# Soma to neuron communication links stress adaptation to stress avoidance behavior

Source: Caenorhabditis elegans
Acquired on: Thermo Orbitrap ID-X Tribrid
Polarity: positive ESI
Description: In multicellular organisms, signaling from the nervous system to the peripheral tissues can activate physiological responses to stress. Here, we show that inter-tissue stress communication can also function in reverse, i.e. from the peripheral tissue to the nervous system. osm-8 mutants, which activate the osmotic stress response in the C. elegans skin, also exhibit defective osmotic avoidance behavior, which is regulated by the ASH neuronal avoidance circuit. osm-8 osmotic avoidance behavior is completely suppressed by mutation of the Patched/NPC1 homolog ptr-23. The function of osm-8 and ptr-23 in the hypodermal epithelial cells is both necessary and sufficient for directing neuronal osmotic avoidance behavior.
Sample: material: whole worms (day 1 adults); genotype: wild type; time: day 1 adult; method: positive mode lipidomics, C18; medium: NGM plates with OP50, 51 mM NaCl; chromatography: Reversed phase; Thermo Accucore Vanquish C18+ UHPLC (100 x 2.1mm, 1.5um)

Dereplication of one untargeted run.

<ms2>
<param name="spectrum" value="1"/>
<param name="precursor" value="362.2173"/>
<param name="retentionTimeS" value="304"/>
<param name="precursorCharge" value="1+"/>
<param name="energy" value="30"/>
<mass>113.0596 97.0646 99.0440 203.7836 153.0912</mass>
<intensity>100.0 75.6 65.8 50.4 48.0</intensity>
<annotation>"C6H9O2+" "C6H9O+" "C5H7O2+" "" "C9H13O2+"</annotation>
</ms2>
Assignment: Composition C17H32NO7+; not identified further. Confidence 0.92.

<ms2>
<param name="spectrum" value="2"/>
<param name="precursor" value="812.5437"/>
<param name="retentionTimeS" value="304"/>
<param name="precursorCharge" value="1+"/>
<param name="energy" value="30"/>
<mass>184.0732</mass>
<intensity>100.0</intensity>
<annotation>"C5H15NO4P+"</annotation>
</ms2>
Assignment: Composition C44H79NO10P+; not identified further. Class: Glycerophospholipids. Confidence 0.97.

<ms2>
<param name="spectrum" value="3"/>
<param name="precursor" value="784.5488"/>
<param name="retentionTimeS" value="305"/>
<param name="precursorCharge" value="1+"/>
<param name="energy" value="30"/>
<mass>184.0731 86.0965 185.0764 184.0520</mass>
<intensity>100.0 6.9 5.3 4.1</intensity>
<annotation>"C5H15NO4P+" "C5H12N+" "" ""</annotation>
</ms2>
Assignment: Best ion formula, uncertain: C43H79NO9P+.

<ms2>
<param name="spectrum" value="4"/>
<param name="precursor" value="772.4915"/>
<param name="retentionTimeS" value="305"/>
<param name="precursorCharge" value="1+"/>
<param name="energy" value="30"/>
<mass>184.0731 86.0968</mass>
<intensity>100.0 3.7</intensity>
<annotation>"C5H15NO4P+" ""</annotation>
</ms2>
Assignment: [M+H]+ of PC 36:9, C44H70NO8P (rule-based lipid annotation).

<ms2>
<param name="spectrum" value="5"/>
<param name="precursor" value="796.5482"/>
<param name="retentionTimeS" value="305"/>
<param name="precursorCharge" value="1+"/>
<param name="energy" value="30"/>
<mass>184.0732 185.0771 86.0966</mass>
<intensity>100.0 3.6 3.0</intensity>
<annotation>"C5H15NO4P+" "" ""</annotation>
</ms2>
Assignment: Likely formula C44H78NO9P ([M+H]+, ion C44H79NO9P+). Class: Glycerophospholipids. Confidence 0.96.

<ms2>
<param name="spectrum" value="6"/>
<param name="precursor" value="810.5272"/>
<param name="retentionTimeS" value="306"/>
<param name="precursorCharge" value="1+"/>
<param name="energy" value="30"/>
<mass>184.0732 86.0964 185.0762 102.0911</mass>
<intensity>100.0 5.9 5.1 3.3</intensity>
<annotation>"C5H15NO4P+" "C5H12N+" "" ""</annotation>
</ms2>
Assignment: Composition C44H77NO10P+; not identified further. Class: Glycerophospholipids. Confidence 1.00.
Ranked candidates: CCCCCCCCCCCCCCCC(=O)OCC(COP(=O)([O-])OCC[N+](C)(C)C)OC(=O)CCCC=CCC1C=CC(=O)C1=CC1OC1CCCCC as [M+H]+, p=0.10 | CCCCCC(=O)C=CC=CCCCCCCCC(=O)OCC(COP(=O)(O)OCC[N+](C)(C)C)OC(=O)CCCCCCCCc1oc(CCC)c(C)c1C as [M+H]+, p=0.09 | CCC=CCC(O)C=CC=CCCCCCCCC(=O)OC(COC(=O)CCCCCCCCc1oc(CCC)c(C)c1C)COP(=O)(O)OCC[N+](C)(C)C as [M+H]+, p=0.07 | CCC=CCC=CC=CC(O)CCCCCCCC(=O)OC(COC(=O)CCCCCCCCc1oc(CCC)c(C)c1C)COP(=O)(O)OCC[N+](C)(C)C as [M+H]+, p=0.07 | CCCCCC=CC=CC(=O)CCCCCCCC(=O)OCC(COP(=O)(O)OCC[N+](C)(C)C)OC(=O)CCCCCCCCc1oc(CCC)c(C)c1C as [M+H]+, p=0.07 | something else, p=0.60

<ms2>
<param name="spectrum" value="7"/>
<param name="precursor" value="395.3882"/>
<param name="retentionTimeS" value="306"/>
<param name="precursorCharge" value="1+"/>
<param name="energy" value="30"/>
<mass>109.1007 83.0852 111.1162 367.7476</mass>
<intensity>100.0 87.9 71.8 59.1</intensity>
<annotation>"C8H13+" "C6H11+" "C8H15+" ""</annotation>
</ms2>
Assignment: Composition C26H51O2+; not identified further. Confidence 0.98.
Ranked candidates for C26H50O2 [M+H]+: [(Z)-octadec-9-enyl] octanoate, CCCCCCCCC=CCCCCCCCCOC(=O)CCCCCCC, p=0.10 | CCCCCC=CCCCOC(=O)CCCCCCCCCCCCCCC (in silico), p=0.05 | 6-henicosyloxan-2-one, CCCCCCCCCCCCCCCCCCCCCC1CCCC(=O)O1, p=0.04 | [(Z)-octadec-9-enyl] 6-methylheptanoate, CCCCCCCCC=CCCCCCCCCOC(=O)CCCCC(C)C, p=0.04 | 6-hydroxyhexacos-8-en-3-one, CCCCCCCCCCCCCCCCCC=CCC(O)CCC(=O)CC, p=0.04 | something else, p=0.73

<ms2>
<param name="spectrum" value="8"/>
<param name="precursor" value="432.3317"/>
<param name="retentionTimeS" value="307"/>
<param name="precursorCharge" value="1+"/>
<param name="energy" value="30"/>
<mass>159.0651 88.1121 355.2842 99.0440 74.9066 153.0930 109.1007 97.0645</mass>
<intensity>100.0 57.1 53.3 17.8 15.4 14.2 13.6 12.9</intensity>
<annotation>"C7H11O4+" "" "C21H39O4+ (C2H7NO2 lost)" "C5H7O2+" "" "" "C8H13+" "C6H9O+"</annotation>
</ms2>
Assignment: Composition C23H46NO6+; not identified further. Confidence 0.96.

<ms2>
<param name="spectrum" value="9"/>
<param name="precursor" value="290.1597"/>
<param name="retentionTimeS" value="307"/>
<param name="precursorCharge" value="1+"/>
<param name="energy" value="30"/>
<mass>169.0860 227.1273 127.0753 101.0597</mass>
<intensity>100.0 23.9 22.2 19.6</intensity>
<annotation>"C9H13O3+ (C4H11NO3 lost)" "C12H19O4+ (CH5NO2 lost)" "C7H11O2+ (C6H13NO4 lost)" "C5H9O2+ (C8H15NO4 lost)"</annotation>
</ms2>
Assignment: Composition C13H24NO6+; not identified further. Confidence 0.95.

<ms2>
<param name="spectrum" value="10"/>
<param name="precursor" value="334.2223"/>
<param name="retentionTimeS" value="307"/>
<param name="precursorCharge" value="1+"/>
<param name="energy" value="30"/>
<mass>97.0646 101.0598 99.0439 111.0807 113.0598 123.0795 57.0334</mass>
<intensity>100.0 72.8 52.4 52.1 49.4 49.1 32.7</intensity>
<annotation>"C6H9O+" "C5H9O2+" "C5H7O2+" "C7H11O+" "C6H9O2+" "C8H11O+" "C3H5O+"</annotation>
</ms2>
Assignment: Composition C16H32NO6+; not identified further. Confidence 0.92.

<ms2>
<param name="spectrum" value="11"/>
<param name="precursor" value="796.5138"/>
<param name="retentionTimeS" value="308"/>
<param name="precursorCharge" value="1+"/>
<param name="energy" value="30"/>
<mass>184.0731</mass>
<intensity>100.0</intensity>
<annotation>"C5H15NO4P+"</annotation>
</ms2>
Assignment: Composition C43H75NO10P+; not identified further. Class: Glycerophospholipids. Confidence 0.98.
Ranked candidates for C43H75NO10P [M]+: CCCc1cc(C)c(CCCCCCCCC(=O)OCC(COP(=O)(O)OCC[N+](C)(C)C)OC(=O)CCCCCCCCc2oc(CCC)c(C)c2C)o1 (in silico), p=0.06 | CCCc1cc(C)c(CCCCCCCCC(=O)OC(COC(=O)CCCCCCCCc2oc(CCC)c(C)c2C)COP(=O)(O)OCC[N+](C)(C)C)o1 (in silico), p=0.05 | something else, p=0.89

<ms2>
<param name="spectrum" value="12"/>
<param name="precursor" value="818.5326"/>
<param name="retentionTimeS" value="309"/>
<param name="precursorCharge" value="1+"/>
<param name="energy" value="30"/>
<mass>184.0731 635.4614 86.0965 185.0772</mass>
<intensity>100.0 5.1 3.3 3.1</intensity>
<annotation>"C5H15NO4P+" "" "" ""</annotation>
</ms2>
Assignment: Lipid PC 38:8;O (C46H76NO9P, [M+H]+); chains and positions are not fixed. Confidence 0.94.

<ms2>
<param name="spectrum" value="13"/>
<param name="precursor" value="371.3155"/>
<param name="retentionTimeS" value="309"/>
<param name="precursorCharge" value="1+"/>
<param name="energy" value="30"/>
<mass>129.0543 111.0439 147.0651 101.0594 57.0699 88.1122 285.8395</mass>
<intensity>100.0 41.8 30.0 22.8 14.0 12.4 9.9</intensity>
<annotation>"C6H9O3+" "C6H7O2+" "C6H11O4+" "C5H9O2+" "C4H9+ from *CCCC" "" ""</annotation>
</ms2>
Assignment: Level 2: Di(2-ethylhexyl) adipate | C22H42O4 | [M+H]+ | CCCCC(CC)COC(=O)CCCCC(=O)OCC(CC)CCCC

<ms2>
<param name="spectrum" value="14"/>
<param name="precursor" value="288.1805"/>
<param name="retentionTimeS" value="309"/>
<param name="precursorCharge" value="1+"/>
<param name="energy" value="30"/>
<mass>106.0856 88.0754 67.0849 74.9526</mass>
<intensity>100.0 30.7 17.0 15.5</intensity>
<annotation>"C4H12NO2+ (C10H14O3 lost)" "C4H10NO+" "" ""</annotation>
</ms2>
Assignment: Composition C14H26NO5+; not identified further. Confidence 0.92.

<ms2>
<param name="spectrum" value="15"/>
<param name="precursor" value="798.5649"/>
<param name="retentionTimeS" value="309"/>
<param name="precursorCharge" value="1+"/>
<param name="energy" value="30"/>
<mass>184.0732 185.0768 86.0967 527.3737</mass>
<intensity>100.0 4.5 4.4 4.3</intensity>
<annotation>"C5H15NO4P+" "" "C5H12N+" ""</annotation>
</ms2>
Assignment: Lipid PC 36:4;O (C44H80NO9P, [M+H]+); chains and positions are not fixed. Confidence 0.96.

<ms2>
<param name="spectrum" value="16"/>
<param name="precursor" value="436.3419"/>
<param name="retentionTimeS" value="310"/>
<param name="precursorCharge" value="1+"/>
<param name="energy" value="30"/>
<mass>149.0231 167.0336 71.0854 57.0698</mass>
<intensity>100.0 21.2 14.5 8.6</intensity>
<annotation>"C8H5O3+" "C8H7O4+" "C5H11+" "C4H9+"</annotation>
</ms2>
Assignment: Likely formula C26H42O4 ([M+NH4]+, ion C26H46NO4+). Class: Benzene and substituted derivatives. Confidence 0.97.

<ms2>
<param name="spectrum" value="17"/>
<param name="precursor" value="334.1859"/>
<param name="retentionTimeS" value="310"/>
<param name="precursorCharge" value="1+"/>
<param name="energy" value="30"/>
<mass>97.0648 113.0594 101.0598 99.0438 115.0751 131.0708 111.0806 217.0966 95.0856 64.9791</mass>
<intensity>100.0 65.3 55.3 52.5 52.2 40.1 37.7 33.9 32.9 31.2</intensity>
<annotation>"C6H9O+" "C6H9O2+" "C5H9O2+" "C5H7O2+" "C6H11O2+" "C6H11O3+" "C7H11O+" "" "C7H11+" ""</annotation>
</ms2>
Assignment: Composition C15H28NO7+; not identified further. Confidence 0.97.

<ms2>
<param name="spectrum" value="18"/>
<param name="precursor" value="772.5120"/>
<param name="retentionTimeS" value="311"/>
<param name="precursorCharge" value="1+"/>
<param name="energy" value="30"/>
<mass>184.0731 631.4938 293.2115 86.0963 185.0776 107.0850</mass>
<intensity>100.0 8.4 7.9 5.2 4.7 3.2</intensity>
<annotation>"C5H15NO4P+" "C39H67O6+ (C2H8NO4P lost)" "C18H29O3+" "C5H12N+" "" ""</annotation>
</ms2>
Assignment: Composition C41H75NO10P+; not identified further. Class: Glycerophospholipids. Confidence 0.99.

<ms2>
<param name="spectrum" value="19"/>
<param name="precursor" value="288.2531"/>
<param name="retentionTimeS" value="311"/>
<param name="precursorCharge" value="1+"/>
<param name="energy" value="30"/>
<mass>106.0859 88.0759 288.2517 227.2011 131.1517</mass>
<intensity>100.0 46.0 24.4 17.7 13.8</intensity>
<annotation>"C4H12NO2+ (C12H22O lost)" "C4H10NO+" "precursor" "" ""</annotation>
</ms2>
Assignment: [M+H]+ of C16H33NO3: Lauryl diethanolamide, CCCCCCCCCCCC(=O)N(CCO)CCO, or an isomer much like it. Confidence 0.99.
Ranked candidates for C16H33NO3 [M+H]+: Lauryl diethanolamide, CCCCCCCCCCCC(=O)N(CCO)CCO, p=0.16 | something else, p=0.84

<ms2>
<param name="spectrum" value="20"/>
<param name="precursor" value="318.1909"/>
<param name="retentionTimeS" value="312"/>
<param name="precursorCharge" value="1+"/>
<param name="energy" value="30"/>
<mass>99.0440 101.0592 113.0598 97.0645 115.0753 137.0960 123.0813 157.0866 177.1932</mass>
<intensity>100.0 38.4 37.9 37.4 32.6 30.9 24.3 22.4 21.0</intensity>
<annotation>"C5H7O2+" "C5H9O2+" "C6H9O2+" "C6H9O+" "C6H11O2+" "C9H13O+ (C6H15NO5 lost)" "" "" ""</annotation>
</ms2>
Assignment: Best ion formula, uncertain: C15H28NO6+. Confidence 0.87.

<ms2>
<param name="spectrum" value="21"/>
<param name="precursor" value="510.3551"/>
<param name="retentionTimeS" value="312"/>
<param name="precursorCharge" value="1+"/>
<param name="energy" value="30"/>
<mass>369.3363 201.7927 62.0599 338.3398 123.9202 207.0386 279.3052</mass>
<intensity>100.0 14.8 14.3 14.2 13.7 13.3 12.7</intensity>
<annotation>"C23H45O3+ (C2H8NO4P lost)" "" "C2H8NO+" "" "" "" ""</annotation>
</ms2>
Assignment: LPE 20:0, C25H52NO7P, [M+H]+; lysophosphatidylethanolamine by its class-specific fragments.

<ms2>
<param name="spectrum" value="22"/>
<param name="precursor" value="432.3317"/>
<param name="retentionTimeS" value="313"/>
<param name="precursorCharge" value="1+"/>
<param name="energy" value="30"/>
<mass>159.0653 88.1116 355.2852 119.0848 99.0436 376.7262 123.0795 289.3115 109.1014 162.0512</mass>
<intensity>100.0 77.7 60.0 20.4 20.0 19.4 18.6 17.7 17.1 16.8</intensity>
<annotation>"C7H11O4+" "" "" "C9H11+" "C5H7O2+" "" "C8H11O+" "" "C8H13+" ""</annotation>
</ms2>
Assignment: Composition C23H46NO6+; not identified further. Confidence 0.96.

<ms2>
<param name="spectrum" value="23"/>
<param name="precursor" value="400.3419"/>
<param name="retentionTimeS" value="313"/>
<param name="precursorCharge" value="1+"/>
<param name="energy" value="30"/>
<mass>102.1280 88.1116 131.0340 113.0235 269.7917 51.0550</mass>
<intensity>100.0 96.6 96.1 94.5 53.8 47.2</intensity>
<annotation>"C6H16N+" "C5H14N+" "C5H7O4+" "C5H5O3+" "" ""</annotation>
</ms2>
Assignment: Composition C23H46NO4+; not identified further. Confidence 0.96.

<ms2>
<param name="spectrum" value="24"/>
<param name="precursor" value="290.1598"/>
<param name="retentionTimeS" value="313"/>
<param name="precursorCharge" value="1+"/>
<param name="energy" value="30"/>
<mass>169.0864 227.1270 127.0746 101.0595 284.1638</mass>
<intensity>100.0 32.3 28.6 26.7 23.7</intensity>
<annotation>"C9H13O3+ (C4H11NO3 lost)" "C12H19O4+ (CH5NO2 lost)" "C7H11O2+ (C6H13NO4 lost)" "C5H9O2+ (C8H15NO4 lost)" ""</annotation>
</ms2>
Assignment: Composition C13H24NO6+; not identified further. Confidence 0.94.
Ranked candidates for C13H23NO6 [M+H]+: diethyl 2-[(2S)-4-methyl-1-nitropentan-2-yl]propanedioate, CCOC(=O)C(C(=O)OCC)C(CC(C)C)C[N+](=O)[O-], p=0.22 | something else, p=0.78

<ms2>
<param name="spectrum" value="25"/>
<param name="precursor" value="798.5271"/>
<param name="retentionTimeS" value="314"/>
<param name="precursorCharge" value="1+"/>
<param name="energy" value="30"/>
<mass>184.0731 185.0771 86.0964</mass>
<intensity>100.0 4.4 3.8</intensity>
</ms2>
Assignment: Composition C41H78NNaO10P+; not identified further. Class: Glycerophospholipids. Another ion of the same compound would help confirm this. Confidence 0.92.

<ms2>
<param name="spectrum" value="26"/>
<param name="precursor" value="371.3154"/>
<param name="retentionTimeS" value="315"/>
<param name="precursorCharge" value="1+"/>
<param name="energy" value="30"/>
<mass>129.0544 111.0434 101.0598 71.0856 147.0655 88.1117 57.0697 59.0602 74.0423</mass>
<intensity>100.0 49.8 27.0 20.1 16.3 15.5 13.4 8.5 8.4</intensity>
<annotation>"C6H9O3+" "C6H7O2+" "C5H9O2+" "C5H11+" "C6H11O4+" "" "C4H9+ from *CCCC" "" ""</annotation>
</ms2>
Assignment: Putatively Di(2-ethylhexyl) adipate (C22H42O4, [M+H]+): CCCCC(CC)COC(=O)CCCCC(=O)OCC(CC)CCCC

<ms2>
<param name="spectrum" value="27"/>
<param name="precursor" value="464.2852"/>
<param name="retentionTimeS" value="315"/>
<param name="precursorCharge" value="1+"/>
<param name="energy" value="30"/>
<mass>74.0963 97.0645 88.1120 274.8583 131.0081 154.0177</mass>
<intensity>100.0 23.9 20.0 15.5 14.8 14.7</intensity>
<annotation>"C4H12N+" "C6H9O+" "C5H14N+" "" "" ""</annotation>
</ms2>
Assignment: Composition C22H42NO9+; not identified further. Another ion of the same compound would help confirm this. Confidence 0.91.

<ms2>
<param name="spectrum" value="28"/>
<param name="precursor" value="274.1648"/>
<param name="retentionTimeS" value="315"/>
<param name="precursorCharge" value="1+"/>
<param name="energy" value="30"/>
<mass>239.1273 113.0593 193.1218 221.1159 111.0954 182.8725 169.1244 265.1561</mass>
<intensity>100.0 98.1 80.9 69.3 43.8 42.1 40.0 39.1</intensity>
<annotation>"C13H19O4+ (H2O + NH3 lost)" "C6H9O2+ (C7H15NO3 lost)" "C12H17O2+ (CH7NO3 lost)" "C13H17O3+ (2 H2O + NH3 lost)" "" "" "" ""</annotation>
</ms2>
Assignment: Likely formula C13H20O5 ([M+NH4]+, ion C13H24NO5+). Confidence 0.92.

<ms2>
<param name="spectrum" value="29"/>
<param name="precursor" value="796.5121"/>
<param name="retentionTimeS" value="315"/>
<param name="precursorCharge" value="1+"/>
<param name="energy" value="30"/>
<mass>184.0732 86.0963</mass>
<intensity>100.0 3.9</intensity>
<annotation>"C5H15NO4P+" ""</annotation>
</ms2>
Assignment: Composition C43H75NO10P+; not identified further. Confidence 0.98.
Ranked candidates for C43H75NO10P [M]+: CCCc1cc(C)c(CCCCCCCCC(=O)OCC(COP(=O)(O)OCC[N+](C)(C)C)OC(=O)CCCCCCCCc2oc(CCC)c(C)c2C)o1 (in silico), p=0.06 | CCCc1cc(C)c(CCCCCCCCC(=O)OC(COC(=O)CCCCCCCCc2oc(CCC)c(C)c2C)COP(=O)(O)OCC[N+](C)(C)C)o1 (in silico), p=0.05 | something else, p=0.89

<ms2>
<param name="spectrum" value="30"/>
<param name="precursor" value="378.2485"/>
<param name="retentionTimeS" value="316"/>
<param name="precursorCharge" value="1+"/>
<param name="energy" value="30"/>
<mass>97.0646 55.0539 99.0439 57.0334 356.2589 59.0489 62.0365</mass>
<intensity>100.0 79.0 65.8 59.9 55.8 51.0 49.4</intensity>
<annotation>"C6H9O+" "C4H7+" "C5H7O2+" "C3H5O+" "" "C3H7O+" ""</annotation>
</ms2>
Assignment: Composition C18H36NO7+; not identified further. Confidence 0.97.
